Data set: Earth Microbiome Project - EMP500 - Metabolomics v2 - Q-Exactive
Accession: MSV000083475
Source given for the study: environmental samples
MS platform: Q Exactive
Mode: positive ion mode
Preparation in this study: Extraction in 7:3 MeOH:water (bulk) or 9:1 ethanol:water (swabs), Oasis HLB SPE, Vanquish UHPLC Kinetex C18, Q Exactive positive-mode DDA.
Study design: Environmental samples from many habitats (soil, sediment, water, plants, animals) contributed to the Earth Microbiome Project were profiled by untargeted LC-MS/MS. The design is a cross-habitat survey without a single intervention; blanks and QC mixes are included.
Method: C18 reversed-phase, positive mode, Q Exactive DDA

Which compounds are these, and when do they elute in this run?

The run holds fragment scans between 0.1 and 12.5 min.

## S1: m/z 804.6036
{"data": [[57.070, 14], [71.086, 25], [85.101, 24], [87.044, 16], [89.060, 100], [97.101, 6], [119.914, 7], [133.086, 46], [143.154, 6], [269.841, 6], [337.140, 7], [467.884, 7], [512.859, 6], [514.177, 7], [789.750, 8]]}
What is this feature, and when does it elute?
Likely formula C40H82O14 ([M+NH4]+, ion C40H86NO14+). Likely class: Organooxygen compounds. It comes off at 465 s.
Possible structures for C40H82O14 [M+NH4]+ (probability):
0.51 CCCCCCCCCCCCCCOCCOCCOCCOCCOCCOCCOCCOCCOCCOCCOCCOCCOCCO
0.49 something else
Peak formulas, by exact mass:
57.070 C4H9+
71.086 C5H11+
85.101 C6H13+
87.044 C4H7O2+
89.060 C4H9O2+
97.101 C7H13+
133.086 C6H13O3+

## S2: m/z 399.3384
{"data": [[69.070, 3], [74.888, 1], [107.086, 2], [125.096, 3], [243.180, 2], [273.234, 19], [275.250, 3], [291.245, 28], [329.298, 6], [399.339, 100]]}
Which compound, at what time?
Composition C24H48O2P+; not identified further. Another ion of the same compound would help confirm this. It comes off at 450 s.
Peak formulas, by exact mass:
291.245 C16H36O2P+ (loss of C8H12)
399.339 C24H48O2P+ precursor

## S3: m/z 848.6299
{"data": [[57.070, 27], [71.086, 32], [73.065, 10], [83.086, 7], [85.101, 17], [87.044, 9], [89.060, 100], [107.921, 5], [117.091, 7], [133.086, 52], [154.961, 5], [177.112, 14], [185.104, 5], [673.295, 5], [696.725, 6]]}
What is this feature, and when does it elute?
Likely formula C42H86O15 ([M+NH4]+, ion C42H90NO15+). Likely class: Organooxygen compounds. It comes off at 463 s.
Possible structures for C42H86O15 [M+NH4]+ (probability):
0.30 CCCCCCCCCCCCCCOCCOCCOCCOCCOCCOCCOCCOCCOCCOCCOCCOCCOCCOCCO
0.70 something else
Peak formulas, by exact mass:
57.070 C4H9+
71.086 C5H11+
73.065 C4H9O+
83.086 C6H11+
85.101 C6H13+
87.044 C4H7O2+
89.060 C4H9O2+
117.091 C6H13O2+
133.086 C6H13O3+
177.112 C8H17O4+

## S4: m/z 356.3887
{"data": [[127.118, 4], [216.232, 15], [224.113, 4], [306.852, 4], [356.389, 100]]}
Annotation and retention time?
Composition C23H50NO+; not identified further. It comes off at 434 s.
Peak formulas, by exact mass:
216.232 C13H30NO+ (loss of C10H20)
356.389 C23H50NO+ precursor

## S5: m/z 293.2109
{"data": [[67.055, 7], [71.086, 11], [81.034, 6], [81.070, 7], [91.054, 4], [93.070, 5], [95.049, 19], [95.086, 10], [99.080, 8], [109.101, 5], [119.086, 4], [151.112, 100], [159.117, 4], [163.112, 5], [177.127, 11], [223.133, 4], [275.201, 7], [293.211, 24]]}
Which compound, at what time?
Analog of FA 18:3;O; mass difference -2.0157, -H2. Likely C18H28O3, observed as [M+H]+. The scaffold is a hypothesis. It comes off at 437 s.
Peak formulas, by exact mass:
67.055 C5H7+
71.086 C5H11+
81.034 C5H5O+
81.070 C6H9+
91.054 C7H7+
93.070 C7H9+
95.049 C6H7O+ (loss of C12H22O2)
95.086 C7H11+ (loss of C11H18O3)
99.080 C6H11O+ (loss of C12H18O2)
109.101 C8H13+ (loss of C10H16O3)
119.086 C9H11+ (loss of C9H18O3)
151.112 C10H15O+ (loss of C8H14O2)
159.117 C12H15+ (loss of C6H14O3)
163.112 C11H15O+ (loss of C7H14O2)
177.127 C12H17O+ (loss of C6H12O2)
275.201 C18H27O2+ (loss of H2O)
293.211 C18H29O3+ precursor

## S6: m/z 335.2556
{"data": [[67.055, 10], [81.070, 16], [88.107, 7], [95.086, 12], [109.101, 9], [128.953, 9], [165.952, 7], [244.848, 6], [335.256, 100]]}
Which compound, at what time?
Likely formula C19H36O3 ([M+Na]+, ion C19H36NaO3+). Likely class: Fatty Acyls. Another ion of the same compound would help confirm this. It comes off at 493 s.
Peak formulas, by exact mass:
67.055 C5H7+
81.070 C6H9+
95.086 C7H11+
109.101 C8H13+
335.256 C19H36NaO3+ precursor
